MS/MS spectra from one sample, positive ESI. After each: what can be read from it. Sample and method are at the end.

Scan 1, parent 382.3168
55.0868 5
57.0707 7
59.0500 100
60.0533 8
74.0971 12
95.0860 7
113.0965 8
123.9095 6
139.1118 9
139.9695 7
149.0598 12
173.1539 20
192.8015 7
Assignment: Likely formula C19H40O6 ([M+NH4]+, ion C19H44NO6+). Confidence 0.93. tR 288 s.
Assigned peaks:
173.1539 C10H21O2+
139.1118 C9H15O+
113.0965 C7H13O+
95.0860 C7H11+
59.0500 C3H7O+
57.0707 C4H9+
Structure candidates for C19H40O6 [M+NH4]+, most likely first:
5,8,11,14-tetramethyl-4,7,10,13,16-pentaoxaicosan-2-ol, CCCCOCC(C)OCC(C)OCC(C)OCC(C)OCC(C)O (0.16)
CCCCOC(C)COC(C)COC(C)COC(C)COC(C)CO (0.14)
CC(C)COC(C)COC(C)COC(C)COC(C)COC(C)CO (0.04)
other (0.66)

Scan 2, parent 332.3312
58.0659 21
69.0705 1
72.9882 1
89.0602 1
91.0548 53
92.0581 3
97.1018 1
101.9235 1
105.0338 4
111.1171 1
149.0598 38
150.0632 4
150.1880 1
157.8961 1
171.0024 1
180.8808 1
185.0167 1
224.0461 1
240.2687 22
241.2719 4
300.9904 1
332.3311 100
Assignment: Ion formula C23H42N+; adduct and structure open. Class: Benzene and substituted derivatives. Confidence 1.00. tR 332 s.
Assigned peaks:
332.3311 precursor
240.2687 C16H34N+ (C7H8 lost)
91.0548 C7H7+
58.0659 C3H8N+

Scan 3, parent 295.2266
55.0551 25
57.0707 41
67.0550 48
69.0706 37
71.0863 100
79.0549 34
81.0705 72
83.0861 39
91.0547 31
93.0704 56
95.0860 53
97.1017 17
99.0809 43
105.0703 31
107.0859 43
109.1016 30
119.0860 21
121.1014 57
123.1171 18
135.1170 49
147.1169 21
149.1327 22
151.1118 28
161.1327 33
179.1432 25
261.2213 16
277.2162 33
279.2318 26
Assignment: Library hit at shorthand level: FA 18:3;O | C18H30O3 | [M+H]+. tR 334 s.
Assigned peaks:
277.2162 C18H29O2+ (H2O lost)
179.1432 C12H19O+ (C6H12O2 lost)
161.1327 C12H17+ (C6H14O3 lost)
151.1118 C10H15O+ (C8H16O2 lost)
149.1327 C11H17+ (C7H14O3 lost)
147.1169 C11H15+ (C7H16O3 lost)
135.1170 C10H15+ (C8H16O3 lost)
123.1171 C9H15+ (C9H16O3 lost)
121.1014 C9H13+ (C9H18O3 lost)
119.0860 C9H11+ (C9H20O3 lost)
109.1016 C8H13+ (C10H18O3 lost)
107.0859 C8H11+ (C10H20O3 lost)
105.0703 C8H9+ (C10H22O3 lost)
99.0809 C6H11O+ (C12H20O2 lost)
97.1017 C7H13+ (C11H18O3 lost)
95.0860 C7H11+
93.0704 C7H9+
91.0547 C7H7+
83.0861 C6H11+
81.0705 C6H9+
79.0549 C6H7+
71.0863 C5H11+
69.0706 C5H9+
67.0550 C5H7+
57.0707 C4H9+
55.0551 C4H7+

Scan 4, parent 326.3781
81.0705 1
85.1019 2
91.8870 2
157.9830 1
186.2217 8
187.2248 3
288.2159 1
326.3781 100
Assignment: Ion formula C22H48N+; adduct and structure open. Confidence 0.99. tR 347 s.
Assigned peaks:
326.3781 precursor
186.2217 C12H28N+ (C10H20 lost)
85.1019 C6H13+

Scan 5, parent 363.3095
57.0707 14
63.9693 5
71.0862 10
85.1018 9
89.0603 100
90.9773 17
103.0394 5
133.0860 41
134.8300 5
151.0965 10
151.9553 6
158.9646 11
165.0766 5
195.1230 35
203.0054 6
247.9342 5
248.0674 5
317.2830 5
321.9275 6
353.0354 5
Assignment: Likely formula C20H42O5 ([M+H]+, ion C20H43O5+). Confidence 0.95. tR 358 s.
Assigned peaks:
195.1230 C8H19O5+ (C12H24 lost)
165.0766 C6H13O5+ (C14H30 lost)
151.0965 C6H15O4+
103.0394 C4H7O3+
85.1018 C6H13+
71.0862 C5H11+
57.0707 C4H9+
Structure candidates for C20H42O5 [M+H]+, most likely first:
3,6,9,12-Tetraoxatetracosan-1-ol, CCCCCCCCCCCCOCCOCCOCCOCCO (0.30)
2-[2-[2-[2-(3-methylundecoxy)ethoxy]ethoxy]ethoxy]ethanol, CCCCCCCCC(C)CCOCCOCCOCCOCCO (0.03)
2-[2-[2-(2-dodecan-2-yloxyethoxy)ethoxy]ethoxy]ethanol, CCCCCCCCCCC(C)OCCOCCOCCOCCO (0.03)
other (0.64)

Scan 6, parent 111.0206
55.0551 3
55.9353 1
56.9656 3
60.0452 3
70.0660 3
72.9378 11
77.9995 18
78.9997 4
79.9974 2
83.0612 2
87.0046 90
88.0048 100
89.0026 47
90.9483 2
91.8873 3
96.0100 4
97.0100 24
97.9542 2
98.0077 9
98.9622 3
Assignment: Unknown. tR 360 s.

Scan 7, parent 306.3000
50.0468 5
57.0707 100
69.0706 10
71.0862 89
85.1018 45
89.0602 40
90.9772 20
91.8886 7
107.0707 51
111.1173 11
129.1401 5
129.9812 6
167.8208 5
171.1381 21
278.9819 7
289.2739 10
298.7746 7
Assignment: Likely formula C17H36O3 ([M+NH4]+, ion C17H40NO3+). Confidence 0.95. tR 366 s.
Assigned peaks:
289.2739 C17H37O3+ (NH3 lost)
111.1173 C8H15+ (C9H25NO3 lost)
107.0707 C4H11O3+ (C13H29N lost)
85.1018 C6H13+
71.0862 C5H11+
69.0706 C5H9+
57.0707 C4H9+
Structure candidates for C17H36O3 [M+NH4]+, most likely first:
2-[2-(11-methyldodecoxy)ethoxy]ethanol, CC(C)CCCCCCCCCCOCCOCCO (0.07)
2-(2-tridecoxyethoxy)ethanol, CCCCCCCCCCCCCOCCOCCO (0.06)
other (0.87)

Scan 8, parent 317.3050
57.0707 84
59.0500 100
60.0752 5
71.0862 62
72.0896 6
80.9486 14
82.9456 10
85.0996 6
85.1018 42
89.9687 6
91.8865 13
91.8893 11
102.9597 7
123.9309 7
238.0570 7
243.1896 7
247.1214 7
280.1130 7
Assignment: Likely formula C19H40O3 ([M+H]+, ion C19H41O3+). Confidence 0.93. tR 424 s.
Assigned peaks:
85.1018 C6H13+
71.0862 C5H11+
59.0500 C3H7O+
57.0707 C4H9+

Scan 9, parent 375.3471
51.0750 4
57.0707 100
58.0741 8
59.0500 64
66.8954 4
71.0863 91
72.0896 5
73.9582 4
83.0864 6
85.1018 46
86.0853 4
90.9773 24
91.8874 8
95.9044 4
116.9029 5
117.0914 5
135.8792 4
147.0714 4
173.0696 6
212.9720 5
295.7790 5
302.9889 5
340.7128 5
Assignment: Likely formula C22H46O4 ([M+H]+, ion C22H47O4+). Confidence 0.97. tR 437 s.
Assigned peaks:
117.0914 C6H13O2+
85.1018 C6H13+
83.0864 C6H11+
71.0863 C5H11+
59.0500 C3H7O+
57.0707 C4H9+
Structure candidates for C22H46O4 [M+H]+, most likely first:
2-[2-[2-(11-methyldodecoxy)propoxy]propoxy]propan-1-ol, CC(C)CCCCCCCCCCOC(C)COC(C)COC(C)CO (0.09)
CCCCCCCCCCCCCOCC(C)OCC(C)OCC(C)O (in silico) (0.07)
other (0.84)

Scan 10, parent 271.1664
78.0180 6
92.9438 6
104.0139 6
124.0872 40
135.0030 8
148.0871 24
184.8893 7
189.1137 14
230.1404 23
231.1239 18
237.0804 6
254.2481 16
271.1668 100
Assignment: Ion formula C14H19N6+; adduct and structure open. This ion alone may not settle the call. Confidence 0.94. tR 495 s.
Assigned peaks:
271.1668 precursor
230.1404 C12H16N5+ (C2H3N lost)
189.1137 C10H13N4+ (C4H6N2 lost)
148.0871 C8H10N3+ (C6H9N3 lost)
124.0872 C6H10N3+ (C8H9N3 lost)

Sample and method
Species: Homo sapiens
MS platform: Q Exactive
Study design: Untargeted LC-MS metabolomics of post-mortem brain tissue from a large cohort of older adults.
Sample: material: brain tissue
Study: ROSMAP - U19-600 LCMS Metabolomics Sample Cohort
